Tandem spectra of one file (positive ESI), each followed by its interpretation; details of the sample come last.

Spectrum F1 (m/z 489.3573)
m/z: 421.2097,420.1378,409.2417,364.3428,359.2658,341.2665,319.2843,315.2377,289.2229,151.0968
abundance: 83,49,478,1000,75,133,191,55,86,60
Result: Unassigned. RT 786 s.

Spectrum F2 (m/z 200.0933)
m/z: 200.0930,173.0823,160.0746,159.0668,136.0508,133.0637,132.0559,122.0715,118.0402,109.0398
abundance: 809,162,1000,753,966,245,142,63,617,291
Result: Ion formula C10H10N5+; adduct and structure open. RT 781 s.
Annotated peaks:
  118.0402 C6H4N3+
  122.0715 C6H8N3+
  132.0559 C7H6N3+
  133.0637 C7H7N3+•
  159.0668 C8H7N4+
  160.0746 C8H8N4+•
  173.0823 C9H9N4+
  200.0930 precursor

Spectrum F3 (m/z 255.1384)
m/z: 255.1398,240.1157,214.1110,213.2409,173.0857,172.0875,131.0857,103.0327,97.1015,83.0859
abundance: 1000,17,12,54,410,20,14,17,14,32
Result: Not annotated. RT 784 s.

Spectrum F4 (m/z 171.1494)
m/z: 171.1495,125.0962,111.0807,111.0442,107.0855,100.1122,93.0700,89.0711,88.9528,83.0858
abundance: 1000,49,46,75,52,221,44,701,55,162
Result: C9H19N2O+; most likely C9H18N2O as [M+H]+. No structure assigned. RT 823 s.
Annotated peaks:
  83.0858 C6H11+
  89.0711 C3H9N2O+
  93.0700 C7H9+
  100.1122 C6H14N+
  107.0855 C8H11+
  111.0807 C7H11O+
  125.0962 C8H13O+
  171.1495 precursor

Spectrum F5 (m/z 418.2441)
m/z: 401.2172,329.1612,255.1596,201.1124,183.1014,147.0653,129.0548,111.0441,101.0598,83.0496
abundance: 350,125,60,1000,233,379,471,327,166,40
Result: C20H32O8, [M+NH4]+: (AA-BD)2 cylic or an isomer (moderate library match). O=C1CCCCC(=O)OCCCCOC(=O)CCCCC(=O)OCCCCO1. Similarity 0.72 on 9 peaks. RT 834 s.
Annotated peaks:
  83.0496 C5H7O+
  101.0598 C5H9O2+
  111.0441 C6H7O2+
  129.0548 C6H9O3+
  147.0653 C6H11O4+
  183.1014 C10H15O3+
  201.1124 C10H17O4+
  255.1596 C14H23O4+
  401.2172 C20H33O8+

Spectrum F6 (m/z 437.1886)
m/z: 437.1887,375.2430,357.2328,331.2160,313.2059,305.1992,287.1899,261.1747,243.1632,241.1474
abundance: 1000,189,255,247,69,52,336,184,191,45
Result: Unassigned. RT 792 s.

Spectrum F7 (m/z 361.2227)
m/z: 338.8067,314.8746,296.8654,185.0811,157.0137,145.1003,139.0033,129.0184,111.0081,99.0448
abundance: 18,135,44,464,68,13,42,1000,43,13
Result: Level 2: Tributyl citrate | C18H32O7 | [M+H]+ | CCCCOC(=O)CC(O)(CC(=O)OCCCC)C(=O)OCCCC. Class: Organic acids and derivatives > Carboxylic acids and derivatives. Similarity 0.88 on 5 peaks. RT 803 s.
Annotated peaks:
  111.0081 C5H3O3+
  129.0184 C5H5O4+
  157.0137 C6H5O5+
  185.0811 C9H13O4+

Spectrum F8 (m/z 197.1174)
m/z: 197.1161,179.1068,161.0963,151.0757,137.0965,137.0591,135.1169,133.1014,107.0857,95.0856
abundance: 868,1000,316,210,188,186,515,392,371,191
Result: Tentative: Loliolide (C11H16O3, [M+H]+), CC1(C)CC(O)CC2(C)OC(=O)C=C12, or a close isomer. (Benzofurans). RT 856 s.
Annotated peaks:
  95.0856 C7H11+
  107.0857 C8H11+
  133.1014 C10H13+
  135.1169 C10H15+
  137.0591 C8H9O2+
  137.0965 C9H13O+
  151.0757 C9H11O2+
  161.0963 C11H13O+
  179.1068 C11H15O2+
  197.1161 precursor

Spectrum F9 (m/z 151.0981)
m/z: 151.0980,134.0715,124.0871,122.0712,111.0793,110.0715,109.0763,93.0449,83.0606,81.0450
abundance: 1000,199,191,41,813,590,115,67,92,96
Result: Ion formula C7H11N4+; adduct and structure open. RT 782 s.
Annotated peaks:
  81.0450 C4H5N2+
  83.0606 C4H7N2+
  93.0449 C5H5N2+
  109.0763 C6H9N2+
  110.0715 C5H8N3+
  122.0712 C6H8N3+
  124.0871 C6H10N3+
  134.0715 C7H8N3+
  151.0980 precursor

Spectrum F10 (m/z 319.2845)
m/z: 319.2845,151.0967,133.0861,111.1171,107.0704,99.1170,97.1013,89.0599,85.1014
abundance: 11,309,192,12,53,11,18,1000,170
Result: Ion formula C18H39O4+; adduct and structure open. Likely class: Organooxygen compounds. May be an in-source fragment. RT 786 s.
Annotated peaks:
  85.1014 C6H13+
  107.0704 C4H11O3+
  151.0967 C6H15O4+
  319.2845 precursor

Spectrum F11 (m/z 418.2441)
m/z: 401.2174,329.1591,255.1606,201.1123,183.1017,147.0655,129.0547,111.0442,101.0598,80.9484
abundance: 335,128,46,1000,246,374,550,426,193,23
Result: Tentative: (AA-BD)2 cylic (C20H32O8, [M+NH4]+), O=C1CCCCC(=O)OCCCCOC(=O)CCCCC(=O)OCCCCO1, or a close isomer. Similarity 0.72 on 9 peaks. RT 888 s.
Annotated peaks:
  101.0598 C5H9O2+
  111.0442 C6H7O2+
  129.0547 C6H9O3+
  147.0655 C6H11O4+
  183.1017 C10H15O3+
  201.1123 C10H17O4+
  401.2174 C20H33O8+

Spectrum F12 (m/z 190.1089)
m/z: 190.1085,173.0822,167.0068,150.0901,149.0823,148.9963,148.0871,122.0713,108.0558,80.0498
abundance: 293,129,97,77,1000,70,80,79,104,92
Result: Ion formula C9H12N5+; adduct and structure open. RT 781 s.
Annotated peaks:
  80.0498 C5H6N+
  108.0558 C5H6N3+
  122.0713 C6H8N3+
  148.0871 C8H10N3+
  149.0823 C7H9N4+
  173.0822 C9H9N4+
  190.1085 precursor

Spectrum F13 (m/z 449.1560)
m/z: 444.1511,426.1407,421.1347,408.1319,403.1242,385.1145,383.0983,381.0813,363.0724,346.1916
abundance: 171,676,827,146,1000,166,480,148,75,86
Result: No confident match or formula. RT 789 s.

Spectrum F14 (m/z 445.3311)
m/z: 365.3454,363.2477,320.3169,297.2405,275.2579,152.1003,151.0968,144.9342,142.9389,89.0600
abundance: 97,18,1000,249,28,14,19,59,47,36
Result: Unknown. RT 785 s.

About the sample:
Source given for the study: environmental samples
Acquired on: Q Exactive
Study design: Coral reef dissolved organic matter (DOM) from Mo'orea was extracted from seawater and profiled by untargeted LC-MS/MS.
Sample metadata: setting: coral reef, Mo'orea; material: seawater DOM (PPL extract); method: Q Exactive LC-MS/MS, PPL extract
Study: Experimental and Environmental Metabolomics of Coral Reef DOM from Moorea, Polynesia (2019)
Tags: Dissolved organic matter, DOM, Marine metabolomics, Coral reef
